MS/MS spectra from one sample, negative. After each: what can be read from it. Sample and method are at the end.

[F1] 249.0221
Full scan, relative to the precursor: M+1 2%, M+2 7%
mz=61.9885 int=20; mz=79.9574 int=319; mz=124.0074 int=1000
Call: The ion is C4H13N2O6S2-. This ion alone may not settle the call. Estimated probability 0.97. Retention 5.7 min. CE 77.
Peak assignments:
  m/z 124.0074 C2H6NO3S-

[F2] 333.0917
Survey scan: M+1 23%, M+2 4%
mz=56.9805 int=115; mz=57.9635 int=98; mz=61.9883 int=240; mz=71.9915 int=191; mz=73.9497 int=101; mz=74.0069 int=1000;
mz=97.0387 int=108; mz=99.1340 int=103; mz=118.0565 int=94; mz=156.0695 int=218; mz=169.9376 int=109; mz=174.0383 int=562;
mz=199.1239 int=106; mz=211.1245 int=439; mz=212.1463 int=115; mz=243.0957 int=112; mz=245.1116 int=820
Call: Ion formula probably C16H17N2O4S-. Estimated probability 0.79. Retention 5.8 min. CE 77.
Peak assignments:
  m/z 56.9805 C2HS-
  m/z 71.9915 C2H2NS-
  m/z 74.0069 C2H4NS-
  m/z 156.0695 C10H8N2-•
  m/z 174.0383 C10H8NS-
  m/z 199.1239 C13H15N2-
  m/z 211.1245 C14H15N2-
  m/z 243.0957 C14H15N2S-
  m/z 245.1116 C14H17N2S-

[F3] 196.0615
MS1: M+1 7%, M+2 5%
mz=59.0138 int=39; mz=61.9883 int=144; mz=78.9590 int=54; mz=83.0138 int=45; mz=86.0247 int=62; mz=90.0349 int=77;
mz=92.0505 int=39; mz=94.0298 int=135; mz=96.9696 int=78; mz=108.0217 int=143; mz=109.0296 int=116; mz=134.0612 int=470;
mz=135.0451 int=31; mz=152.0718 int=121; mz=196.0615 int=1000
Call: The ion is C9H10NO4-. Estimated probability 1.00. Retention 5.7 min. CE 77.
Peak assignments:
  m/z 59.0138 C2H3O2-
  m/z 83.0138 C4H3O2-
  m/z 86.0247 C3H4NO2-
  m/z 90.0349 C6H4N-
  m/z 92.0505 C6H6N-
  m/z 94.0298 C5H4NO-
  m/z 108.0217 C6H4O2-•
  m/z 109.0296 C6H5O2-
  m/z 134.0612 C8H8NO-
  m/z 135.0451 C8H7O2-
  m/z 152.0718 C8H10NO2-
  m/z 196.0615 precursor

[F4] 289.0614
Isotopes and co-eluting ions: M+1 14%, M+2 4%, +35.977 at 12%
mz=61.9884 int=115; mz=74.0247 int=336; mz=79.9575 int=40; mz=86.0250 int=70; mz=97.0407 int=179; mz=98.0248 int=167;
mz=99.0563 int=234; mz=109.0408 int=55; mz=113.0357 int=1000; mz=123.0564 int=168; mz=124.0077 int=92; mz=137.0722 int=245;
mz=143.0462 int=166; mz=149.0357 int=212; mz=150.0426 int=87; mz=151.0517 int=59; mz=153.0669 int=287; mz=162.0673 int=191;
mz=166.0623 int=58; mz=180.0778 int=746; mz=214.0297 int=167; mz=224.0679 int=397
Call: The ion is C9H13N4O5S-. Class: Carboxylic acids and derivatives. Estimated probability 0.99. Retention 5.7 min. CE 77.
Peak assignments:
  m/z 74.0247 C2H4NO2-
  m/z 86.0250 C3H4NO2-
  m/z 97.0407 C4H5N2O-
  m/z 98.0248 C4H4NO2-
  m/z 99.0563 C4H7N2O-
  m/z 109.0408 C5H5N2O-
  m/z 113.0357 C4H5N2O2-
  m/z 123.0564 C6H7N2O-
  m/z 124.0077 C2H6NO3S-
  m/z 137.0722 C7H9N2O-
  m/z 143.0462 C5H7N2O3-
  m/z 149.0357 C7H5N2O2-
  m/z 151.0517 C7H7N2O2-
  m/z 153.0669 C7H9N2O2-
  m/z 162.0673 C8H8N3O-
  m/z 166.0623 C7H8N3O2-
  m/z 180.0778 C8H10N3O2-
  m/z 214.0297 C7H8N3O3S-
  m/z 224.0679 C9H10N3O4-

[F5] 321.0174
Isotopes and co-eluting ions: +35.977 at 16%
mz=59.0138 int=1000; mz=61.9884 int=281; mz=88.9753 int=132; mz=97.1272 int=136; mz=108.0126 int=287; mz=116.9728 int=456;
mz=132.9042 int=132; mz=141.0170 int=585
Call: Unknown. Retention 6.4 min. CE 77.

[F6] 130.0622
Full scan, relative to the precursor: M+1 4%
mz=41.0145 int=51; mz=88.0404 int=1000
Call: Likely formula C4H9N3O2 ([M-H]-, ion C4H8N3O2-). Class: Carboxylic acids and derivatives. Estimated probability 0.99. Retention 6.4 min. CE 77.
Structure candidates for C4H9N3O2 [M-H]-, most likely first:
  Creatine, CN(CC(=O)O)C(=N)N 42%
  2-carbamimidamidopropanoic acid, CC(NC(=N)N)C(=O)O 8%
  something else 50%
Peak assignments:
  m/z 88.0404 C3H6NO2-

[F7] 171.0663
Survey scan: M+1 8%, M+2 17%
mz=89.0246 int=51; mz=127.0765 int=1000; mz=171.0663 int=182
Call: Likely formula C8H12O4 ([M-H]-, ion C8H11O4-). Estimated probability 0.92. Retention 5.8 min. CE 77.
Peak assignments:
  m/z 89.0246 C3H5O3-
  m/z 127.0765 C7H11O2-
  m/z 171.0663 precursor

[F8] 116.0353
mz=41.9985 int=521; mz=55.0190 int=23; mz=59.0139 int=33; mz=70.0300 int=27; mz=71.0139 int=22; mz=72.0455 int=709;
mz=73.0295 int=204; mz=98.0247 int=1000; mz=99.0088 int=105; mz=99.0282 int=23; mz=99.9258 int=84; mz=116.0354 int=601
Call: The ion is C4H6NO3-. Estimated probability 1.00. Retention 5.8 min. CE 77.
Peak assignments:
  m/z 41.9985 CNO-
  m/z 72.0455 C3H6NO-
  m/z 73.0295 C3H5O2-
  m/z 98.0247 C4H4NO2-
  m/z 99.0088 C4H3O3-
  m/z 116.0354 precursor

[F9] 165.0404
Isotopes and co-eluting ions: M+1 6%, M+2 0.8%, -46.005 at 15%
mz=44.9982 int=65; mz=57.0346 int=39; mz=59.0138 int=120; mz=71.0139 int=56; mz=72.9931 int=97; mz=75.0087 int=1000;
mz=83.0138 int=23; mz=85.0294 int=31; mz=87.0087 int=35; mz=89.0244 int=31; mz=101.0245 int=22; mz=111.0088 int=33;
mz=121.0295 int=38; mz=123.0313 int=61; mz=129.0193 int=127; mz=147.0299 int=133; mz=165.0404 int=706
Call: The ion is C5H9O6-. Class: Organooxygen compounds. Estimated probability 1.00. Retention 6.2 min. CE 77.
Peak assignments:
  m/z 44.9982 CHO2-
  m/z 59.0138 C2H3O2-
  m/z 71.0139 C3H3O2-
  m/z 72.9931 C2HO3-
  m/z 75.0087 C2H3O3-
  m/z 129.0193 C5H5O4-
  m/z 147.0299 C5H7O5-
  m/z 165.0404 precursor

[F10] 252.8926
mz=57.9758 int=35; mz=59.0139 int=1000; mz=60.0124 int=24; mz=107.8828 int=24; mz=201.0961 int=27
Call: No confident match or formula. Retention 5.9 min. CE 77.

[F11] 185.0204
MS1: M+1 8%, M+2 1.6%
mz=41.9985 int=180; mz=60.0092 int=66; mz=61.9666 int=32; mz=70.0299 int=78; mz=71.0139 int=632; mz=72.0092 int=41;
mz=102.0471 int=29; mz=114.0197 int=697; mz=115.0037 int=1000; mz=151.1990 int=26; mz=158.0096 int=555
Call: Likely formula C6H6N2O5 ([M-H]-, ion C6H5N2O5-). Class: Carboxylic acids and derivatives. Estimated probability 0.99. Retention 6.4 min. CE 77.
Structure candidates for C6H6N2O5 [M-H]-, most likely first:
  N#CC(=O)NC(CC(=O)O)C(=O)O (in silico) 20%
  [C-]#[N+]C(=O)NC(CC(=O)O)C(=O)O (in silico) 3%
  something else 77%
Peak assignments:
  m/z 41.9985 CNO-
  m/z 60.0092 CH2NO2-
  m/z 70.0299 C3H4NO-
  m/z 71.0139 C3H3O2-
  m/z 72.0092 C2H2NO2-
  m/z 114.0197 C4H4NO3-
  m/z 115.0037 C4H3O4-
  m/z 158.0096 C5H4NO5-

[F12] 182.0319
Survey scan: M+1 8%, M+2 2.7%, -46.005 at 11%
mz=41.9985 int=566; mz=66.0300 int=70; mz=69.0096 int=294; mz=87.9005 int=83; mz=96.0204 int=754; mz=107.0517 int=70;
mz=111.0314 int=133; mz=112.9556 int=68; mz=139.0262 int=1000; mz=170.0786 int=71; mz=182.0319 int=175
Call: The ion is C5H4N5O3-. Estimated probability 1.00. Retention 6.1 min. CE 77.
Peak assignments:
  m/z 41.9985 CNO-
  m/z 69.0096 C2HN2O-
  m/z 96.0204 C3H2N3O-
  m/z 139.0262 C4H3N4O2-
  m/z 182.0319 precursor

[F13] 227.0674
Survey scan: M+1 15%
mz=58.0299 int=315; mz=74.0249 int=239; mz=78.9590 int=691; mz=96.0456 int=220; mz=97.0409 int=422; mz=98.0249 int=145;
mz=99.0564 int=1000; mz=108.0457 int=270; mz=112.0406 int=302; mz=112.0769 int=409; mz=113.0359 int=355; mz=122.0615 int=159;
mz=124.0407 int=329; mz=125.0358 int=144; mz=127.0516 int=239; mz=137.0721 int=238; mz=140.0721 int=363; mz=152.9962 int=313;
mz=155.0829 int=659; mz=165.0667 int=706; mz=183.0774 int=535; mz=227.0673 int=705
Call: Likely formula C9H12N2O5 ([M-H]-, ion C9H11N2O5-). Class: Carboxylic acids and derivatives. Estimated probability 0.96. Retention 6.1 min. CE 77.
Peak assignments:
  m/z 58.0299 C2H4NO-
  m/z 74.0249 C2H4NO2-
  m/z 96.0456 C5H6NO-
  m/z 97.0409 C4H5N2O-
  m/z 98.0249 C4H4NO2-
  m/z 99.0564 C4H7N2O-
  m/z 108.0457 C6H6NO-
  m/z 112.0406 C5H6NO2-
  m/z 112.0769 C6H10NO-
  m/z 113.0359 C4H5N2O2-
  m/z 122.0615 C7H8NO-
  m/z 124.0407 C6H6NO2-
  m/z 125.0358 C5H5N2O2-
  m/z 127.0516 C5H7N2O2-
  m/z 137.0721 C7H9N2O-
  m/z 140.0721 C7H10NO2-
  m/z 155.0829 C7H11N2O2-
  m/z 165.0667 C8H9N2O2-
  m/z 183.0774 C8H11N2O3-
  m/z 227.0673 precursor

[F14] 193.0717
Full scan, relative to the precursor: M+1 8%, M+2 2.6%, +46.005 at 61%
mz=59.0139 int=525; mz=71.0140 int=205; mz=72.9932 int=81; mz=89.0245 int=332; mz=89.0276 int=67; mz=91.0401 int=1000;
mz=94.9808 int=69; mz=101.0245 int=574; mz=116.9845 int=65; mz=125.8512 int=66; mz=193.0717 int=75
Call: The ion is C7H13O6-. Estimated probability 1.00. Retention 6.1 min. CE 77.
Peak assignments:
  m/z 59.0139 C2H3O2-
  m/z 71.0140 C3H3O2-
  m/z 72.9932 C2HO3-
  m/z 89.0245 C3H5O3-
  m/z 91.0401 C3H7O3-
  m/z 101.0245 C4H5O3-
  m/z 193.0717 precursor

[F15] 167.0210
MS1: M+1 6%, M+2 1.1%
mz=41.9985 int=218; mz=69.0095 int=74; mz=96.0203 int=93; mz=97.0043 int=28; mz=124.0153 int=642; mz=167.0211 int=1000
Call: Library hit: Uric acid; C5H4N4O3; [M-H]-; Oc1nc(O)c2nc(O)[nH]c2n1. Belongs to Organoheterocyclic compounds / Imidazopyrimidines. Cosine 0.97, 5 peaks. Retention 6.1 min. CE 77.
Peak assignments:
  m/z 41.9985 CNO-
  m/z 69.0095 C2HN2O-
  m/z 96.0203 C3H2N3O-
  m/z 97.0043 C3HN2O2-
  m/z 124.0153 C4H2N3O2-
  m/z 167.0211 precursor

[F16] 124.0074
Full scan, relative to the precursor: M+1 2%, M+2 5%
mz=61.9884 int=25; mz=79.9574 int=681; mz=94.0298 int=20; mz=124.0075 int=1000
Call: Best structure, with high confidence: Taurine, NCCS(=O)(=O)O (C2H7NO3S, [M-H]-). Class: Organic sulfonic acids and derivatives. Estimated probability 0.97. Retention 6.3 min. CE 77.
Structure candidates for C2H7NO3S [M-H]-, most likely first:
  Taurine, NCCS(=O)(=O)O 97%
  something else 3%

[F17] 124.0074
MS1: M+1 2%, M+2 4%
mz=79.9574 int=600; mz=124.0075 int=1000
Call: Best structure, with high confidence: Taurine, NCCS(=O)(=O)O (C2H7NO3S, [M-H]-). Class: Organic sulfonic acids and derivatives. Estimated probability 0.97. Retention 5.6 min. CE 77.
Structure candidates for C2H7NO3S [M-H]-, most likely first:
  Taurine, NCCS(=O)(=O)O 97%
  something else 3%

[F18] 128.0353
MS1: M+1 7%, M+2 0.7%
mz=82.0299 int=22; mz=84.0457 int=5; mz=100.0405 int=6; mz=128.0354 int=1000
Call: The ion is C5H6NO3-. Class: Carboxylic acids and derivatives. Estimated probability 1.00. Retention 5.7 min. CE 77.
Peak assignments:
  m/z 82.0299 C4H4NO-
  m/z 84.0457 C4H6NO-
  m/z 100.0405 C4H6NO2-
  m/z 128.0354 precursor

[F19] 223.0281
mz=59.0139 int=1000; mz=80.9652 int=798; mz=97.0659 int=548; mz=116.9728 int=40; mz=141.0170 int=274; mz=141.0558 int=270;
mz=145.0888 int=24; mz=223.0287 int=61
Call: The ion is C7H11O6S-. Estimated probability 0.97. Retention 6.3 min. CE 77.
Peak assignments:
  m/z 59.0139 C2H3O2-
  m/z 80.9652 HO3S-
  m/z 97.0659 C6H9O-
  m/z 141.0558 C7H9O3-
  m/z 223.0287 precursor

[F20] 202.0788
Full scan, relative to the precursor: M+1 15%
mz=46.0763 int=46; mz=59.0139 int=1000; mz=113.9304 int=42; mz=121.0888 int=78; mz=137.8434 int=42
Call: Not annotated. Retention 5.9 min. CE 77.

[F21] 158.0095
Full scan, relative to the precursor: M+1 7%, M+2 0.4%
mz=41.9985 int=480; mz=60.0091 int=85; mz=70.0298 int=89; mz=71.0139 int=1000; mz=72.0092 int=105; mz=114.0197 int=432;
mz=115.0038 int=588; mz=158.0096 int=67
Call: The ion is C5H4NO5-. Class: Carboxylic acids and derivatives. Estimated probability 1.00. Retention 6.4 min. CE 77.
Peak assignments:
  m/z 41.9985 CNO-
  m/z 60.0091 CH2NO2-
  m/z 70.0298 C3H4NO-
  m/z 71.0139 C3H3O2-
  m/z 72.0092 C2H2NO2-
  m/z 114.0197 C4H4NO3-
  m/z 115.0038 C4H3O4-
  m/z 158.0096 precursor

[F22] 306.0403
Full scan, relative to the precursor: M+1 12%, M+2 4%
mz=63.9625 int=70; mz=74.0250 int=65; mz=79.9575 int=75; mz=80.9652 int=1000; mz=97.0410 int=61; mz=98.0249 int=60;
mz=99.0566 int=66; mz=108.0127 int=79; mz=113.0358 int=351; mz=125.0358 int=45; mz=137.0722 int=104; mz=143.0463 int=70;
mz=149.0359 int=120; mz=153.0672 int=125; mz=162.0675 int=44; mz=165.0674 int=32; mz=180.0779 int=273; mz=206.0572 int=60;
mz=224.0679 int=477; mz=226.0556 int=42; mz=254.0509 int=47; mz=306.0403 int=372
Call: The ion is C9H12N3O7S-. Class: Carboxylic acids and derivatives. Estimated probability 0.97. Retention 6.3 min. CE 77.
Peak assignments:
  m/z 74.0250 C2H4NO2-
  m/z 80.9652 HO3S-
  m/z 97.0410 C4H5N2O-
  m/z 98.0249 C4H4NO2-
  m/z 99.0566 C4H7N2O-
  m/z 108.0127 C2H6NO2S-
  m/z 113.0358 C4H5N2O2-
  m/z 125.0358 C5H5N2O2-
  m/z 137.0722 C7H9N2O-
  m/z 143.0463 C5H7N2O3-
  m/z 149.0359 C7H5N2O2-
  m/z 153.0672 C7H9N2O2-
  m/z 162.0675 C8H8N3O-
  m/z 180.0779 C8H10N3O2-
  m/z 206.0572 C9H8N3O3-
  m/z 224.0679 C9H10N3O4-
  m/z 306.0403 precursor

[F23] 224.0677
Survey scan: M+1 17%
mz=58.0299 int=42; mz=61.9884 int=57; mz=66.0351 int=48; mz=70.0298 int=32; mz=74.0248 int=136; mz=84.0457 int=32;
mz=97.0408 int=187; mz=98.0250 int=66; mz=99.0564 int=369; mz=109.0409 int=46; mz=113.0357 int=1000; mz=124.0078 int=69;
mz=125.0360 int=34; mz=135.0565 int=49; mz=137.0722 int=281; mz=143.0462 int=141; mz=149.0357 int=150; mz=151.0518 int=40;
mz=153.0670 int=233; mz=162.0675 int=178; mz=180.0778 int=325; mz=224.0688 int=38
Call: The ion is C9H10N3O4-. Class: Carboxylic acids and derivatives. Estimated probability 1.00. Retention 5.7 min. CE 77.
Peak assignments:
  m/z 58.0299 C2H4NO-
  m/z 66.0351 C4H4N-
  m/z 74.0248 C2H4NO2-
  m/z 97.0408 C4H5N2O-
  m/z 98.0250 C4H4NO2-
  m/z 99.0564 C4H7N2O-
  m/z 109.0409 C5H5N2O-
  m/z 113.0357 C4H5N2O2-
  m/z 135.0565 C7H7N2O-
  m/z 137.0722 C7H9N2O-
  m/z 143.0462 C5H7N2O3-
  m/z 149.0357 C7H5N2O2-
  m/z 151.0518 C7H7N2O2-
  m/z 153.0670 C7H9N2O2-
  m/z 162.0675 C8H8N3O-
  m/z 180.0778 C8H10N3O2-
  m/z 224.0688 precursor

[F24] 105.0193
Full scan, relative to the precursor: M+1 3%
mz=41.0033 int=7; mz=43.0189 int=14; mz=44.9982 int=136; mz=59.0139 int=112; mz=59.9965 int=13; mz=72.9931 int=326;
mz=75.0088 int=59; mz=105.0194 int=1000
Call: The ion is C3H5O4-. Class: Organooxygen compounds. Estimated probability 1.00. Retention 5.6 min. CE 77.
Peak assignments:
  m/z 43.0189 C2H3O-
  m/z 44.9982 CHO2-
  m/z 59.0139 C2H3O2-
  m/z 72.9931 C2HO3-
  m/z 75.0088 C2H3O3-
  m/z 105.0194 precursor

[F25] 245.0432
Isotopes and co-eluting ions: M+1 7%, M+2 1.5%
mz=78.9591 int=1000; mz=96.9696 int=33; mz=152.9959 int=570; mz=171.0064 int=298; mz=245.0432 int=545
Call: The ion is C6H14O8P-. Estimated probability 1.00. Retention 6.4 min. CE 77.
Peak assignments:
  m/z 78.9591 O3P-
  m/z 152.9959 C3H6O5P-
  m/z 171.0064 C3H8O6P-
  m/z 245.0432 precursor

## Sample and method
Source: Mus musculus
Mass spectrometer: Thermo orbitrap exploris 240
Sample: material: differentiated brown adipocytes; genotype: control (empty vector); treatment: 13C-labelled BCAA (Leu, Ile, Val) tracer; time: 24 h; Cell; chromatography: HILIC; ACQUITY UPLC BEH Amide (100 × 2.1mm, 1.7um)
Dataset: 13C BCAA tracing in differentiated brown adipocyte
